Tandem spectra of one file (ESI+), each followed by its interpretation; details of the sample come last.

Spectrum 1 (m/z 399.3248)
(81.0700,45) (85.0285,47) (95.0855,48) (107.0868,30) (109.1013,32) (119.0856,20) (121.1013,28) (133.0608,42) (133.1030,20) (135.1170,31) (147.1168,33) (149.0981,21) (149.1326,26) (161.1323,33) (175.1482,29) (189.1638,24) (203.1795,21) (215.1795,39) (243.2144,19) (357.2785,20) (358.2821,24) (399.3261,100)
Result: The ion is C27H43O2+. Class: Steroids and steroid derivatives. Eluted at 5.1 min.
Structure candidates, most likely first: 3-hydroxy-5-cholestenoic acid, CC(CCCC(C)C1CCC2C3CC=C4CC(O)CCC4(C)C3CCC12C)C(=O)O as [M+H-H2O]+ 0.10; 3beta,7beta-Dihydroxy-5beta-cholestan-26-oic acid, CC(CCCC(C)C1CCC2C3C(O)CC4CC(O)CCC4(C)C3CCC12C)C(=O)O as [M+H-2H2O]+ 0.03; none of these 0.87

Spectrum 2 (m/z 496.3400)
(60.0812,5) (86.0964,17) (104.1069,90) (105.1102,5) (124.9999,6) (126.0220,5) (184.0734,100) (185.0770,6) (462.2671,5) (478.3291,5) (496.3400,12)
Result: LPC 16:0, C24H50NO7P, [M+H]+; lysophosphatidylcholine by its class-specific fragments. Branching and the place of the chain on the backbone are not determined. Eluted at 5.3 min.

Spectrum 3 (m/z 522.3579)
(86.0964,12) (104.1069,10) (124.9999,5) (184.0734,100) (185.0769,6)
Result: Lipid: LPC 18:1 (C26H52NO7P, [M+H]+). Eluted at 5.2 min.

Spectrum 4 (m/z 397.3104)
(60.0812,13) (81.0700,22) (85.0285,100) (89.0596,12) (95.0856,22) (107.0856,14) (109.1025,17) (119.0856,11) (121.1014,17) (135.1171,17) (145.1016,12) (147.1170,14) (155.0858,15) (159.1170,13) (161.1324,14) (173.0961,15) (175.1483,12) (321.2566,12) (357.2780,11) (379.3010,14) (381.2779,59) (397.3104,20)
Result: Ion formula probably C27H41O2+. May be an in-source fragment. Eluted at 5.2 min.

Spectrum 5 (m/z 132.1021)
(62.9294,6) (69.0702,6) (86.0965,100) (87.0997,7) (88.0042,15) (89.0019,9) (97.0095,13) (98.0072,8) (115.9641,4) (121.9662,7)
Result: Likely formula C6H13NO2 ([M+H]+, ion C6H14NO2+). Class: Carboxylic acids and derivatives. Eluted at 5.1 min.
Structure candidates for C6H13NO2 [M+H]+, most likely first: Leucine, CC(C)CC(N)C(=O)O 0.13; Isoleucine, CCC(C)C(N)C(=O)O 0.06; Norleucine, CCCCC(N)C(=O)O 0.04; none of these 0.77

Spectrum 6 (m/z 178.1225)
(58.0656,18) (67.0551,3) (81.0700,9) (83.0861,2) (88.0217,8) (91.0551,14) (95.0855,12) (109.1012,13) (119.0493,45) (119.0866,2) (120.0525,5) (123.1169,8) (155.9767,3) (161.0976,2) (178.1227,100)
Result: The ion is C11H16NO+. Eluted at 5.3 min.
Structure candidates for C11H16NO [M]+, most likely first: (3-formylphenyl)methyl-trimethylazanium, C[N+](C)(C)Cc1cccc(C=O)c1 0.26; (2-formylphenyl)methyl-trimethylazanium, C[N+](C)(C)Cc1ccccc1C=O 0.26; trimethyl(phenacyl)azanium, C[N+](C)(C)CC(=O)c1ccccc1 0.16; (4-formylphenyl)methyl-trimethylazanium, C[N+](C)(C)Cc1ccc(C=O)cc1 0.04; none of these 0.28

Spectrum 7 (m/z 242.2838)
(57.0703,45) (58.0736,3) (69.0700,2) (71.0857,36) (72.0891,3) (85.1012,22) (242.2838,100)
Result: The ion is C16H36N+. Class: Organonitrogen compounds. Eluted at 5.4 min.

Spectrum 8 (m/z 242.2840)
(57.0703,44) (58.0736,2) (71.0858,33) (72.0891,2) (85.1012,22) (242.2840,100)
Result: The ion is C16H36N+. Class: Organonitrogen compounds. Eluted at 5.3 min.

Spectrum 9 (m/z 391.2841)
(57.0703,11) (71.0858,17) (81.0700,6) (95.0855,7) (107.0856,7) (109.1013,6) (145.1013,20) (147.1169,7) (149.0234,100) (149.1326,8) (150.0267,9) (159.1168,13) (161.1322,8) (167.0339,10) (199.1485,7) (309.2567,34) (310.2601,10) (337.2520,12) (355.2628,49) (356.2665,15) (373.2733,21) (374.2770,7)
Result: The ion is C24H39O4+. Class: Steroids and steroid derivatives. May be an in-source fragment. Eluted at 5.2 min.

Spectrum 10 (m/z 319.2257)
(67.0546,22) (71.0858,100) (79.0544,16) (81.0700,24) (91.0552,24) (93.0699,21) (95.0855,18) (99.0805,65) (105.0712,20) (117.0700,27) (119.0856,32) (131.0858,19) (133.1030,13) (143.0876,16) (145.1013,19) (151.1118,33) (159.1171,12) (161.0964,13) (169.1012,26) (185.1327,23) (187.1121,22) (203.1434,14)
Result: The ion is C20H31O3+. Eluted at 5.3 min.

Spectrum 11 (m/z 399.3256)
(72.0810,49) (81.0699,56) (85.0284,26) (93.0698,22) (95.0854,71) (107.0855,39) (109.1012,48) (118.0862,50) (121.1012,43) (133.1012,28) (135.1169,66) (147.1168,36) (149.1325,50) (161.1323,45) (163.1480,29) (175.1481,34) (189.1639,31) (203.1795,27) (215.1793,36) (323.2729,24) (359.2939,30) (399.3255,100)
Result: The ion is C27H43O2+. Class: Steroids and steroid derivatives. Eluted at 5.4 min.

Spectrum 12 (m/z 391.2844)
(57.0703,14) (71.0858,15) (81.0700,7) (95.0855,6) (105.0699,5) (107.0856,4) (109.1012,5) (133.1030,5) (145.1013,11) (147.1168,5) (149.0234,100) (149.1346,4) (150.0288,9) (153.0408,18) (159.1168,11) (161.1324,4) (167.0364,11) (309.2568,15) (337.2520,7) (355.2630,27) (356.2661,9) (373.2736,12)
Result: The ion is C24H39O4+. Class: Steroids and steroid derivatives. Eluted at 5.3 min.

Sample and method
Organism or sample type: Mus musculus
Instrument: Q-Exactive
Preparation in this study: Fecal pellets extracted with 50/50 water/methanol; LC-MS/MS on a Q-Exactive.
Sample metadata: setting: On counter; material: feces; cage: 8; medium: high-fat diet; time: collection 6; genotype: LDLR knockout; extract: 50/50 water/methanol; latitude and longitude as deposited: 32.84 N, 117.26 W; treatment: room air control; dose: 6 weeks
Title: Mouse Fecal Metabolites
Keywords: Mouse, Fecal, Feces
Accession: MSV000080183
